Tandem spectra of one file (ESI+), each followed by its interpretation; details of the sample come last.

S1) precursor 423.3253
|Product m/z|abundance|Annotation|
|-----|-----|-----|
|81.0699|4580|C6H9+|
|95.0852|1788|C7H11+|
|109.1013|1141|C8H13+|
|121.1003|972|C9H13+|
|137.0960|733|C9H13O+|
|137.1327|1860|C10H17+|
|149.1319|756|C11H17+|
|164.0825|731||
|165.0907|10000|C10H13O2+|
|166.0934|915||
|203.1068|988|C13H15O2+|
|205.1217|1854|C13H17O2+|
|231.1375|983|C15H19O2+|
|423.3259|1290|C29H43O2+ precursor|
Ion formula C29H43O2+; adduct and structure open. It comes off at 8.0 min.
Possible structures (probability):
- 0.30 Vatiquinone, CC(C)=CCCC(C)=CCCC(C)=CCCC(C)(O)CCC1=C(C)C(=O)C(C)=C(C)C1=O as [M+H-H2O]+
- 0.10 CC(C)=CCCC(C)=CC=CC(C)=CCCC1(C)CCc2c(C)c(O)c(C)c(C)c2O1 as [M+H]+
- 0.60 other

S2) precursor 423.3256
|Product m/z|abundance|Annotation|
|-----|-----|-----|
|81.0700|3987|C6H9+|
|95.0861|2067|C7H11+|
|109.1006|1613|C8H13+|
|123.1145|824||
|135.1148|1075||
|137.1327|1078|C10H17+|
|149.1331|1012|C11H17+|
|165.0908|10000|C10H13O2+|
|166.0928|973||
|177.0915|768|C11H13O2+|
|189.1632|725|C14H21+|
|203.1054|979||
|205.1223|1669|C13H17O2+|
|421.3503|1586||
Ion formula C29H43O2+; adduct and structure open. Class: Prenol lipids. It comes off at 8.0 min.
Possible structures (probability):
- 0.30 Vatiquinone, CC(C)=CCCC(C)=CCCC(C)=CCCC(C)(O)CCC1=C(C)C(=O)C(C)=C(C)C1=O as [M+H-H2O]+
- 0.10 CC(C)=CCCC(C)=CC=CC(C)=CCCC1(C)CCc2c(C)c(O)c(C)c(C)c2O1 as [M+H]+
- 0.60 other

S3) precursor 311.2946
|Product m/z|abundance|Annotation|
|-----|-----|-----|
|83.0855|4441|C6H11+|
|95.0841|2703||
|97.0636|3606||
|97.1005|3352|C7H13+|
|111.0799|1754|C7H11O+|
|111.1146|3579||
|121.1004|6494|C9H13+|
|149.1334|1909||
|195.1735|1866|C13H23O+|
|247.2415|8882|C18H31+ (C2H8O2 lost)|
|248.2420|2433||
|265.2531|10000|C18H33O+ (C2H6O lost)|
|266.2583|1881||
|311.2979|3650|C20H39O2+ precursor|
Ion C20H39O2+, likely [M+H]+ of C20H38O2; structure open. Class: Fatty Acyls. It comes off at 8.0 min.

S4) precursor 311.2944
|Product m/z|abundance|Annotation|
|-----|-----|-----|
|81.0704|2588|C6H9+|
|83.0855|3711|C6H11+|
|95.0868|2305||
|97.1009|4644|C7H13+|
|109.1014|2742|C8H13+|
|111.0823|2615||
|111.1173|3350|C8H15+|
|121.0998|4097||
|135.1172|4370|C10H15+|
|163.1475|2639|C12H19+|
|247.2412|8340|C18H31+ (C2H8O2 lost)|
|248.2467|2734||
|265.2522|10000|C18H33O+ (C2H6O lost)|
|311.2963|3796|C20H39O2+ precursor|
Ion C20H39O2+, likely [M+H]+ of C20H38O2; structure open. It comes off at 8.0 min.

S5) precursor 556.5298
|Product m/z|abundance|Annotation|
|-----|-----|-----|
|95.0850|663|C7H11+|
|240.2693|923|C16H34N+|
|252.2686|2852|C17H34N+|
|262.2530|674|C18H32N+|
|264.2678|677|C18H34N+|
|268.2628|654|C17H34NO+|
|270.2788|4304|C17H36NO+|
|271.2813|851||
|288.2884|787||
|520.5089|1815|C34H66NO2+ (2 H2O lost)|
|536.5018|858||
|538.5189|10000|C34H68NO3+ (H2O lost)|
|539.5226|2935||
|556.5298|6089|C34H70NO4+ precursor|
Ion C34H70NO4+, likely [M+H]+ of C34H69NO4; structure open. It comes off at 8.1 min.

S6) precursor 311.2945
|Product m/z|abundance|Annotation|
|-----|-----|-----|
|81.0687|3000||
|83.0864|5737|C6H11+|
|95.0857|5645|C7H11+|
|97.0645|3232|C6H9O+|
|97.1008|5811|C7H13+|
|107.0864|1959|C8H11+|
|109.1016|3369|C8H13+|
|111.1171|4192|C8H15+|
|121.1013|3821|C9H13+|
|135.1179|3684||
|149.1319|5356|C11H17+|
|247.2410|10000|C18H31+ (C2H8O2 lost)|
|265.2532|7700|C18H33O+ (C2H6O lost)|
|311.2926|3096|C20H39O2+ precursor|
Ion C20H39O2+, likely [M+H]+ of C20H38O2; structure open. Class: Fatty Acyls. It comes off at 8.1 min.

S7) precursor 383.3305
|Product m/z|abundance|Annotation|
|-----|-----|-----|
|79.0546|422|C6H7+|
|81.0699|540|C6H9+|
|95.0853|699|C7H11+|
|97.0652|3667|C6H9O+|
|109.0643|5054|C7H9O+|
|110.0676|437||
|121.1015|437|C9H13+|
|123.0797|829|C8H11O+|
|133.1013|352|C10H13+|
|145.1000|358||
|149.1317|428|C11H17+|
|161.1320|358|C12H17+|
|340.3584|934||
|383.3300|10000|C27H43O+ precursor|
Ion formula C27H43O+; adduct and structure open. Class: Steroids and steroid derivatives. It comes off at 8.1 min.
Possible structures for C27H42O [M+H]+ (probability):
- 0.30 CC(C)=CCCC(C)C1CCC2C3CC=C4CC(=O)CCC4(C)C3CCC12C
- 0.06 CCC(C)C=CC(C)C1CCC2C3CCC4=CC(=O)CCC4(C)C3CCC12C
- 0.64 other

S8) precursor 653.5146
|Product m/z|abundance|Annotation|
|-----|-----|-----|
|145.1015|615|C11H13+|
|147.1166|652|C11H15+|
|201.1639|576|C15H21+|
|215.1819|673||
|227.1417|677||
|245.1549|793||
|309.2571|2837|C23H33+|
|310.2597|517||
|337.2535|2216|C24H33O+|
|355.2626|10000|C24H35O2+|
|356.2661|2295||
|373.2727|2512|C24H37O3+|
|374.2745|620||
|635.5043|608|C42H67O4+ (H2O lost)|
Ion C42H69O5+, likely [M+H]+ of C42H68O5; structure open. It comes off at 8.3 min.
Possible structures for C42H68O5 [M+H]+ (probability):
- 0.21 CCCCCC=CCC=CCCCCCCCC(=O)OC1CCC2(C)C(CCC3C2CC(=O)C2(C)C(C(C)CCC(=O)O)CCC32)C1 (in silico)
- 0.79 other

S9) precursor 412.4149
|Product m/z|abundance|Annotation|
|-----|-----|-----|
|81.0689|130|C6H9+|
|85.1014|228|C6H13+|
|95.0856|159|C7H11+|
|97.1004|114|C7H13+|
|109.1021|113|C8H13+|
|137.1316|124|C10H17+|
|151.0743|330||
|351.3618|139|C24H47O+ (C2H7NO lost)|
|394.4024|746||
|395.3891|1148|C26H51O2+ (NH3 lost)|
|396.4011|206||
|410.3594|155||
|410.3982|101||
|412.4144|10000|C26H54NO2+ precursor|
Ion formula C26H54NO2+; adduct and structure open. It comes off at 8.3 min.

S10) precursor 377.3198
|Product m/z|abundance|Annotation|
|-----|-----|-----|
|81.0708|856|C6H9+|
|83.0851|1044|C6H11+|
|125.1319|3184|C9H17+|
|157.1012|618|C12H13+|
|183.1165|1261|C14H15+|
|211.1501|583||
|223.1452|725||
|225.1637|599|C17H21+|
|237.1609|1002||
|251.1794|2164|C19H23+|
|252.1861|1761||
|253.1930|1746||
|293.2247|1398||
|377.3190|10000|C28H41+ precursor|
Ion formula C28H41+; adduct and structure open. It comes off at 8.3 min.
Possible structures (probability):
- 0.10 CC(C)C(C)C=CC(C)C1CCC2C3=CC=C4C=CCCC4(C)C3=CCC21C as [M+H]+
- 0.03 1alpha-hydroxyvitamin D2, C=C1C(=CC=C2CCCC3(C)C2CCC3C(C)C=CC(C)C(C)C)CC(O)CC1O as [M+H-2H2O]+
- 0.87 other

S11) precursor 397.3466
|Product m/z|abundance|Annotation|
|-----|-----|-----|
|81.0694|660|C6H9+|
|83.0857|500|C6H11+|
|95.0852|533|C7H11+|
|97.0650|3579|C6H9O+|
|109.0645|2595|C7H9O+|
|109.1006|869|C8H13+|
|123.0803|471|C8H11O+|
|123.1180|456||
|135.1199|449||
|147.1150|591||
|255.2134|445||
|379.3396|547||
|395.3357|956||
|397.3466|10000|C28H45O+ precursor|
Ion C28H45O+, likely [M+H]+ of C28H44O; structure open. It comes off at 8.3 min.
Possible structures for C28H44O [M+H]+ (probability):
- 0.30 Ergosta-4,24(28)-dien-3-one, C=C(CCC(C)C1CCC2C3CCC4=CC(=O)CCC4(C)C3CCC12C)C(C)C
- 0.04 CCC(C=CCC1CCC2C3CCC4=CC(=O)CCC4(C)C3CCC12C)C(C)C
- 0.66 other

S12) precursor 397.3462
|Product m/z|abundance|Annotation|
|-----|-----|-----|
|79.0548|392|C6H7+|
|83.0511|478||
|83.0851|302|C6H11+|
|93.0708|348|C7H9+|
|95.0864|362|C7H11+|
|97.0647|3452|C6H9O+|
|97.1022|307||
|109.0651|3464|C7H9O+|
|109.0997|382||
|123.0803|692|C8H11O+|
|175.1460|311||
|313.2554|413||
|395.3335|318||
|397.3471|10000|C28H45O+ precursor|
Ion C28H45O+, likely [M+H]+ of C28H44O; structure open. Class: Steroids and steroid derivatives. It comes off at 8.4 min.
Possible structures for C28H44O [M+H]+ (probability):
- 0.30 Ergosta-4,24(28)-dien-3-one, C=C(CCC(C)C1CCC2C3CCC4=CC(=O)CCC4(C)C3CCC12C)C(C)C
- 0.04 CCC(C=CCC1CCC2C3CCC4=CC(=O)CCC4(C)C3CCC12C)C(C)C
- 0.66 other

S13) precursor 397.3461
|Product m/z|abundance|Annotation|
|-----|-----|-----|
|79.0541|289|C6H7+|
|81.0699|239|C6H9+|
|95.0854|287|C7H11+|
|97.0645|2510|C6H9O+|
|97.1001|261||
|109.0648|2350|C7H9O+|
|121.1006|230|C9H13+|
|123.0814|313|C8H11O+|
|123.1173|296|C9H15+|
|177.1286|217||
|299.2347|254||
|313.2517|595|C22H33O+ (C6H12 lost)|
|395.3274|355||
|397.3458|10000|C28H45O+ precursor|
Ion C28H45O+, likely [M+H]+ of C28H44O; structure open. It comes off at 8.4 min.
Possible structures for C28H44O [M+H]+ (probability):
- 0.30 Ergosta-4,24(28)-dien-3-one, C=C(CCC(C)C1CCC2C3CCC4=CC(=O)CCC4(C)C3CCC12C)C(C)C
- 0.04 CCC(C=CCC1CCC2C3CCC4=CC(=O)CCC4(C)C3CCC12C)C(C)C
- 0.66 other

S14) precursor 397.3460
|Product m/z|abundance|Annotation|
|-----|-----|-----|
|81.0705|291|C6H9+|
|95.0845|399|C7H11+|
|97.0648|1895|C6H9O+|
|97.1006|320|C7H13+|
|109.0648|2150|C7H9O+|
|109.1001|234||
|121.1001|296||
|123.0798|278|C8H11O+|
|147.1152|213||
|163.1479|213|C12H19+|
|299.2362|330|C21H31O+ (C7H14 lost)|
|313.2518|335|C22H33O+ (C6H12 lost)|
|395.3307|1094||
|397.3457|10000|C28H45O+ precursor|
Ion C28H45O+, likely [M+H]+ of C28H44O; structure open. It comes off at 8.4 min.
Possible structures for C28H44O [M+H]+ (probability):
- 0.30 Ergosta-4,24(28)-dien-3-one, C=C(CCC(C)C1CCC2C3CCC4=CC(=O)CCC4(C)C3CCC12C)C(C)C
- 0.04 CCC(C=CCC1CCC2C3CCC4=CC(=O)CCC4(C)C3CCC12C)C(C)C
- 0.66 other

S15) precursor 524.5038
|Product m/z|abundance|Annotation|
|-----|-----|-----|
|82.0651|336||
|242.2455|224||
|252.2668|748||
|264.2680|10000|C18H34N+|
|265.2724|1461||
|282.2786|1154|C18H36NO+|
|283.2835|256||
|488.4842|463||
|506.4933|2651|C33H64NO2+ (H2O lost)|
|507.4962|817||
ceramide; Cer 18:1;O2/15:0; C33H65NO3; [M+H]+. It comes off at 8.4 min.

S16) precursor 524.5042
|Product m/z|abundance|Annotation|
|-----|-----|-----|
|82.0654|264||
|242.2471|202||
|250.2533|210||
|252.2677|637|C17H34N+|
|253.2723|219||
|264.2682|10000|C18H34N+|
|265.2720|1526||
|282.2777|1218||
|476.4839|235||
|488.4785|495||
|506.4930|2488|C33H64NO2+ (H2O lost)|
|507.4962|1007||
[M+H]+ of Cer 18:1;O2/15:0, C33H65NO3 (rule-based lipid annotation). It comes off at 8.4 min.

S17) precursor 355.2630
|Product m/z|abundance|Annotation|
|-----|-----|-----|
|81.0701|2617|C6H9+|
|91.0536|1421|C7H7+|
|105.0719|1584||
|121.1008|1484|C9H13+|
|131.0855|1584|C10H11+|
|133.1015|2905|C10H13+|
|135.1162|1610|C10H15+|
|147.1167|1584|C11H15+|
|157.1008|1459|C12H13+|
|159.1169|2957|C12H15+|
|173.1335|1610||
|187.1228|1371||
|289.2184|1283||
|355.2630|10000|C24H35O2+ precursor|
Ion formula C24H35O2+; adduct and structure open. It comes off at 8.5 min.

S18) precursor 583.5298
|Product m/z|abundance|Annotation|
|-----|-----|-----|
|83.0856|814|C6H11+|
|85.1015|789|C6H13+|
|97.1008|833|C7H13+|
|149.1317|814|C11H17+|
|171.1374|800|C10H19O2+|
|185.1528|796|C11H21O2+|
|247.2419|2512|C18H31+|
|265.2524|9722|C18H33O+|
|266.2567|1669||
|283.2629|10000|C18H35O2+|
|284.2667|1482||
|299.2578|4585|C18H35O3+|
|300.2613|837||
|529.4971|1075|C36H65O2+ (3 H2O lost)|
Ion C36H71O5+, likely [M+H]+ of C36H70O5; structure open. It comes off at 8.5 min.
Possible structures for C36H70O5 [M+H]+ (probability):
- 0.13 12-(12-hydroxyoctadecanoyloxy)octadecanoic acid, CCCCCCC(O)CCCCCCCCCCC(=O)OC(CCCCCC)CCCCCCCCCCC(=O)O
- 0.06 12-(7-hydroxyoctadecanoyloxy)octadecanoic acid, CCCCCCCCCCCC(O)CCCCCC(=O)OC(CCCCCC)CCCCCCCCCCC(=O)O
- 0.81 other

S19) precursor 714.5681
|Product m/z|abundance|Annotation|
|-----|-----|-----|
|76.0393|591|C2H6NO2+|
|133.1024|365||
|145.1029|375||
|147.1169|536|C11H15+|
|158.0819|654|C7H12NO3+|
|161.1319|562|C12H17+|
|211.1487|454|C16H19+|
|215.1796|638|C16H23+|
|229.1568|395||
|321.2575|422|C24H33+|
|339.2678|1189|C24H35O+|
|414.2999|10000|C26H40NO3+|
|415.3039|2834||
|416.3068|410||
Ion C44H76NO6+, likely [M+H]+ of C44H75NO6; structure open. It comes off at 8.5 min.
Possible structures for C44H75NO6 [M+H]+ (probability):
- 0.10 CCCCCCCCC=CCCCCCCCC(=O)OC1CCC2(C)C(CCC3C2CC(O)C2(C)C(C(C)CCC(=O)NCC(=O)O)CCC32)C1 (in silico)
- 0.03 CCCCCCCCC=CCCCCCCCC(=O)OC1CC2C(CCC3CC(O)CCC32C)C2CCC(C(C)CCC(=O)NCC(=O)O)C12C (in silico)
- 0.87 other

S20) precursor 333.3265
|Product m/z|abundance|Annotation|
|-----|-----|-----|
|97.0753|144|C5H9N2+|
|121.0722|146||
|122.0842|512|C7H10N2+•|
|123.0909|1478|C7H11N2+|
|124.0987|153||
|135.0913|901|C8H11N2+|
|136.0997|368|C8H12N2+•|
|137.1073|153|C8H13N2+|
|149.1081|457|C9H13N2+|
|150.1153|137||
|151.1229|111|C9H15N2+|
|277.2702|94||
|318.2991|172||
|333.3261|10000|C22H41N2+ precursor|
Ion formula C22H41N2+; adduct and structure open. It comes off at 8.6 min.
Possible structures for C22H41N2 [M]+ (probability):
- 0.30 N,N-dimethyl-1-pentadecylpyridin-1-ium-4-amine, CCCCCCCCCCCCCCC[n+]1ccc(N(C)C)cc1
- 0.70 other

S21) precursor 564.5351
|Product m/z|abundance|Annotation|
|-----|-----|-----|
|81.0708|932|C6H9+|
|95.0862|984|C7H11+|
|109.1009|576|C8H13+|
|266.2834|1779|C18H36N+|
|282.2791|1127|C18H36NO+|
|284.2942|3508|C18H38NO+|
|285.2968|651||
|302.3047|620|C18H40NO2+|
|326.2689|883|C19H36NO3+|
|528.5144|779|C36H66NO+ (2 H2O lost)|
|546.5240|10000|C36H68NO2+ (H2O lost)|
|547.5291|3430||
|561.4895|657||
|564.5341|4019|C36H70NO3+ precursor|
Ion C36H70NO3+, likely [M+H]+ of C36H69NO3; structure open. It comes off at 8.7 min.

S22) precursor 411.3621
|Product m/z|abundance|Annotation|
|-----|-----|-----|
|81.0699|416|C6H9+|
|83.0851|337|C6H11+|
|95.0858|312|C7H11+|
|97.0653|2603|C6H9O+|
|97.1014|227|C7H13+|
|109.0648|2825|C7H9O+|
|109.1013|236|C8H13+|
|111.1168|228|C8H15+|
|123.0797|479|C8H11O+|
|177.1299|288||
|295.2429|228|C22H31+|
|299.2361|472|C21H31O+|
|313.2506|596||
|411.3613|10000||
Ion C29H47O+, likely [M+H]+ of C29H46O; structure open. Class: Steroids and steroid derivatives. It comes off at 8.7 min.
Possible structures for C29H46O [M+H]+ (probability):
- 0.21 Stigmasta-4,22-dien-3-one, CCC(C=CC(C)C1CCC2C3CCC4=CC(=O)CCC4(C)C3CCC12C)C(C)C
- 0.03 C=C(CCC(C)C1CCC2C3CCC4=CC(=O)CCC4(C)C3CCC12C)C(C)CC
- 0.76 other

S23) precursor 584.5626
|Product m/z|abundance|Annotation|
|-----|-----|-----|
|95.0868|712||
|109.1014|617|C8H13+|
|268.2630|520|C17H34NO+|
|268.2991|1080|C18H38N+|
|280.3001|2988|C19H38N+|
|298.3095|4900|C19H40NO+|
|299.3131|892||
|316.3181|602||
|548.5402|1858|C36H70NO2+ (2 H2O lost)|
|549.5406|604||
|566.5510|10000|C36H72NO3+ (H2O lost)|
|567.5534|3503||
|568.5548|627||
|584.5608|8140|C36H74NO4+ precursor|
Ion C36H74NO4+, likely [M+H]+ of C36H73NO4; structure open. It comes off at 8.7 min.

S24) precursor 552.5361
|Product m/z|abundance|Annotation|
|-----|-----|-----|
|95.0855|1069|C7H11+|
|109.0994|1188||
|252.2680|2344|C17H34N+|
|254.2845|653|C17H36N+|
|270.2783|4077|C17H36NO+|
|282.2788|929|C18H36NO+|
|284.2986|1042||
|288.2899|1793|C17H38NO2+|
|516.5104|864||
|532.5051|918||
|534.5233|10000|C35H68NO2+ (H2O lost)|
|535.5251|2397||
|538.5178|1943|C34H68NO3+ (CH2 lost)|
|552.5335|3477|C35H70NO3+ precursor|
Ion C35H70NO3+, likely [M+H]+ of C35H69NO3; structure open. It comes off at 8.7 min.

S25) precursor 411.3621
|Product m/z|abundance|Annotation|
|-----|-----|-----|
|81.0699|416|C6H9+|
|83.0856|261|C6H11+|
|97.0648|2462|C6H9O+|
|97.1021|336|C7H13+|
|109.0645|2040|C7H9O+|
|111.1161|252|C8H15+|
|121.0626|285||
|123.0815|323||
|271.2044|207||
|273.2218|259|C19H29O+|
|299.2340|339||
|313.2526|801|C22H33O+ (C7H14 lost)|
|314.2558|207||
|411.3615|10000|C29H47O+ precursor|
Ion C29H47O+, likely [M+H]+ of C29H46O; structure open. It comes off at 8.8 min.
Possible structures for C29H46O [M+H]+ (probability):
- 0.21 Stigmasta-4,22-dien-3-one, CCC(C=CC(C)C1CCC2C3CCC4=CC(=O)CCC4(C)C3CCC12C)C(C)C
- 0.03 C=C(CCC(C)C1CCC2C3CCC4=CC(=O)CCC4(C)C3CCC12C)C(C)CC
- 0.76 other

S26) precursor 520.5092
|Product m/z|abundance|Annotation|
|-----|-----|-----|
|82.0658|263||
|252.2697|758||
|264.2686|10000|C18H34N+|
|265.2718|1885||
|282.2789|1223|C18H36NO+|
|490.4966|261||
|502.4982|494|C34H64NO+ (H2O lost)|
|520.5078|2123|C34H66NO2+ precursor|
Head-group and chain ions give ceramide: Cer 18:1;O2/16:0, C34H67NO3, [M+H-H2O]+. It comes off at 8.8 min.

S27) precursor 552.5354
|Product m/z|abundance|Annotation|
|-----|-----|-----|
|81.0705|1427|C6H9+|
|83.0858|881|C6H11+|
|95.0859|1191|C7H11+|
|119.0874|836||
|240.2675|952|C16H34N+|
|252.2686|2747|C17H34N+|
|270.2792|5425|C17H36NO+|
|282.2763|1384||
|288.2881|2411||
|516.5095|988||
|532.5109|1659||
|534.5242|10000|C35H68NO2+ (H2O lost)|
|535.5285|4817||
|552.5366|4341|C35H70NO3+ precursor|
Ion C35H70NO3+, likely [M+H]+ of C35H69NO3; structure open. Class: Sphingolipids. It comes off at 8.8 min.

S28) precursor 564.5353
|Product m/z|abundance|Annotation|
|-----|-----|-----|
|82.0645|239||
|252.2674|741||
|253.2729|204||
|264.2692|10000|C18H34N+|
|265.2722|1746||
|282.2795|1608|C18H36NO+|
|283.2834|249||
|516.5134|281||
|528.5167|590||
|529.5162|231||
|546.5256|2834|C36H68NO2+ (H2O lost)|
|547.5282|1011||
|548.5334|204||
Level 3: Cer 18:1;O2/18:1 | C36H69NO3 | [M+H]+. It comes off at 8.9 min.

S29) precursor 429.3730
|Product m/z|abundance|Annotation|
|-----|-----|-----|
|135.0799|429|C9H11O+|
|137.0951|627|C9H13O+|
|149.0973|658||
|163.1103|1254||
|165.0905|6973|C10H13O2+|
|175.1129|552||
|177.0906|1134|C11H13O2+|
|191.1054|728||
|205.1212|705|C13H17O2+|
|219.1368|1076||
|303.2343|635||
|411.3631|532|C29H47O+ (H2O lost)|
|427.3995|719||
|429.3713|10000|C29H49O2+ precursor|
Ion formula C29H49O2+; adduct and structure open. It comes off at 8.9 min.

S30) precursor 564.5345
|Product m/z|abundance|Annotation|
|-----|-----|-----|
|252.2678|811|C17H34N+|
|264.2681|10000|C18H34N+|
|265.2718|1726||
|282.2791|1444|C18H36NO+|
|283.2820|284||
|516.5135|290||
|528.5135|656|C36H66NO+ (2 H2O lost)|
|546.5241|3813|C36H68NO2+ (H2O lost)|
|547.5278|1364||
|548.5269|206||
|562.4007|226||
ceramide; Cer 18:1;O2/18:1; C36H69NO3; [M+H]+. It comes off at 8.9 min.

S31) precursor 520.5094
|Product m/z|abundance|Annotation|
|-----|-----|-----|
|82.0667|437||
|240.2310|471||
|252.2689|787|C17H34N+|
|256.2630|367||
|264.2679|10000|C18H34N+|
|265.2705|1981||
|282.2781|1748|C18H36NO+|
|283.2819|324||
|502.4922|350||
|520.5082|2708|C34H66NO2+ precursor|
Ion formula C34H66NO2+; adduct and structure open. It comes off at 8.9 min.

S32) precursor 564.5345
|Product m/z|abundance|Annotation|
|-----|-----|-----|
|252.2677|847|C17H34N+|
|264.2682|10000|C18H34N+|
|265.2716|1960||
|282.2796|1522|C18H36NO+|
|283.2825|258||
|516.5145|318||
|528.5123|684|C36H66NO+ (2 H2O lost)|
|529.5146|239||
|546.5240|3596|C36H68NO2+ (H2O lost)|
|547.5279|1323||
|548.5328|226||
[M+H]+ of Cer 18:1;O2/18:1, C36H69NO3 (rule-based lipid annotation). It comes off at 8.9 min.

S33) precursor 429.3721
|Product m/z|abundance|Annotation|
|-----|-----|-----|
|135.0785|481||
|137.0958|566|C9H13O+|
|149.0948|1165||
|163.1121|1450|C11H15O+|
|165.0913|7271|C10H13O2+|
|166.0955|834||
|175.1078|441||
|177.0903|997|C11H13O2+|
|191.1057|779|C12H15O2+|
|205.1220|804|C13H17O2+|
|219.1399|536||
|303.2292|466||
|427.3986|1007||
|429.3723|10000|C29H49O2+ precursor|
Ion formula C29H49O2+; adduct and structure open. It comes off at 8.9 min.

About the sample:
Species: Homo sapiens
Instrument: maXis
Method: RP C18 LC-MS/MS positive, maXis qTOF
Extract: 90% ethanol
Material: feces (swab extract)
Title: AMG 500 antibiotics 09222016
MassIVE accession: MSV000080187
